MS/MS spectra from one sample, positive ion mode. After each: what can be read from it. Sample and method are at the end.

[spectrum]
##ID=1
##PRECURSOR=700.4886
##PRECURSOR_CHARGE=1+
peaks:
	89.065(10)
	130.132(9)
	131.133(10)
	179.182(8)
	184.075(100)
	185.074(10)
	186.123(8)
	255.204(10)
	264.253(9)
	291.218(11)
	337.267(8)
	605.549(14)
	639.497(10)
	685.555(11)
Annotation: Lipid: PC 30:3 (C38H70NO8P, [M+H]+). RT = 9.2 min.
Peak formulas, by exact mass: m/z 184.075 C12H10NO+ | m/z 291.218 C15H31O5+

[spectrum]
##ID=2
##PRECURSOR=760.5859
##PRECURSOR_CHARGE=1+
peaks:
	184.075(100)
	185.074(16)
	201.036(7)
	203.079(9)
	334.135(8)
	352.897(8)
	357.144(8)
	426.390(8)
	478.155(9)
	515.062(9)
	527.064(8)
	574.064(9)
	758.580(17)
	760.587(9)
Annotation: PC 34:1, C42H82NO8P, [M+H]+; phosphatidylcholine by its class-specific fragments. RT = 6.6 min.
Peak formulas, by exact mass: m/z 357.144 C17H26O6P+

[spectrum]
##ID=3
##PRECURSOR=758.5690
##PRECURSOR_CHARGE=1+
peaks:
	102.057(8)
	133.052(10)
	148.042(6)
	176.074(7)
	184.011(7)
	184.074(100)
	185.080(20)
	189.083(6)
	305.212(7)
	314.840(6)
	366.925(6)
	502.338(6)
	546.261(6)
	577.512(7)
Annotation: Lipid: PC 34:2 (C42H80NO8P, [M+H]+). RT = 6.8 min.
Peak formulas, by exact mass: m/z 305.212 C19H29O3+

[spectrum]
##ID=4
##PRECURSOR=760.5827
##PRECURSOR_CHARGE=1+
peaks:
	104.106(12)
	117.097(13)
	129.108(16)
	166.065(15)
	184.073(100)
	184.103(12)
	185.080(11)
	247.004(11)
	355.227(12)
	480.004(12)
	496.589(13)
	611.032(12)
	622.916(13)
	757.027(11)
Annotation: PC 34:1, C42H82NO8P, [M+H]+; phosphatidylcholine by its class-specific fragments. RT = 6.1 min.
Peak formulas, by exact mass: m/z 166.065 C12H8N+ | m/z 184.073 C5H15NO4P+ | m/z 185.080 C9H13O4+

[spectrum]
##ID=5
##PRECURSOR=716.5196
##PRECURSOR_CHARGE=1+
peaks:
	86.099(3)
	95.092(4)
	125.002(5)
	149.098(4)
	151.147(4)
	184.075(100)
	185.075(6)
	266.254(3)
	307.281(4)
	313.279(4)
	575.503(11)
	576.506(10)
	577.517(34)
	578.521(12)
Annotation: Ion formula C39H75NO8P+; adduct and structure open. Class: Glycerophospholipids. (p = 1.00). RT = 9.5 min.
Peak formulas, by exact mass: m/z 575.503 C37H67O4+ | m/z 577.517 C37H69O4+

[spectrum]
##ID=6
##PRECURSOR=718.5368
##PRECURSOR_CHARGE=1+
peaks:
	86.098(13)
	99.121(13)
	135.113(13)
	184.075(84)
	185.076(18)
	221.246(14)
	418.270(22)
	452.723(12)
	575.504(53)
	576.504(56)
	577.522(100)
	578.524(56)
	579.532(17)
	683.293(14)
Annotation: Ion formula C39H77NO8P+; adduct and structure open. Class: Glycerophospholipids. (p = 0.98). RT = 8.4 min.
Peak formulas, by exact mass: m/z 418.270 C21H41NO5P+ | m/z 575.504 C37H67O4+ | m/z 577.522 C37H69O4+ | m/z 578.524 C33H73NO4P+ | m/z 579.532 C37H71O4+

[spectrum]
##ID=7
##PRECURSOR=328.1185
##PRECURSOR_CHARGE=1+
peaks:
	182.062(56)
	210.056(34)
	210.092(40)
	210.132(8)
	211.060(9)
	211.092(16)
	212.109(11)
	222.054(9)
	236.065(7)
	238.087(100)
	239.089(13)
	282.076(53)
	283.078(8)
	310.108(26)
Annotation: Likely formula C18H17NO5 ([M+H]+, ion C18H18NO5+). (p = 0.91). RT = 3.2 min.
Peak formulas, by exact mass: m/z 210.056 C13H8NO2+ | m/z 210.092 C14H12NO+ | m/z 222.054 C14H8NO2+ | m/z 238.087 C15H12NO2+ (C3H6O3 lost) | m/z 282.076 C16H12NO4+ (C2H6O lost) | m/z 310.108 C18H16NO4+ (H2O lost)

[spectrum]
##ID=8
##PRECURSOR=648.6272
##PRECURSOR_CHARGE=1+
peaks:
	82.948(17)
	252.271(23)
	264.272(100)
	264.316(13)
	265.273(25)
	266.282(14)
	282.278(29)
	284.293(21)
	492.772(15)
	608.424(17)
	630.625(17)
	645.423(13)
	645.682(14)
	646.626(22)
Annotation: Head-group and chain ions give ceramide: Cer 18:1;O2/24:1, C42H81NO3, [M+H]+. RT = 12.8 min.
Peak formulas, by exact mass: m/z 266.282 C18H36N+ | m/z 282.278 C18H36NO+ | m/z 284.293 C18H38NO+

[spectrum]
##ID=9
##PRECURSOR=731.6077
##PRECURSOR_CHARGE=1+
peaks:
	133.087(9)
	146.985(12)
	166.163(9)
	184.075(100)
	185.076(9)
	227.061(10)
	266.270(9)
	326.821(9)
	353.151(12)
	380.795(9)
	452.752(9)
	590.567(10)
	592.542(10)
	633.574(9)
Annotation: Ion formula C41H84N2O6P+; adduct and structure open. Class: Sphingolipids. (p = 0.92). RT = 7.6 min.
Peak formulas, by exact mass: m/z 146.985 C4H4O4P+ | m/z 184.075 C12H10NO+ | m/z 592.542 C34H75NO4P+

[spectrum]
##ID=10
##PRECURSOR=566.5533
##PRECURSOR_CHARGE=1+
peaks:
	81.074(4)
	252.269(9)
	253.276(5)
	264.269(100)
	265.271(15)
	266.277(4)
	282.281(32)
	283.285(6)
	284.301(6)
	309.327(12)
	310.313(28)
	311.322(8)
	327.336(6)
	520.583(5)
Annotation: [M+H]+ of Cer 18:1;O2/18:0, C36H71NO3 (rule-based lipid annotation). Double-bond positions are not determined. RT = 11.2 min.
Peak formulas, by exact mass: m/z 252.269 C17H34N+ | m/z 264.269 C18H34N+ | m/z 282.281 C18H36NO+ | m/z 310.313 C20H40NO+

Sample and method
Acquired on: maXis
Preparation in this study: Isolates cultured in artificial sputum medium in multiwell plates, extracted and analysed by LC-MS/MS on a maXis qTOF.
Run type: pooled QC
Title: CF Strains ASM Media
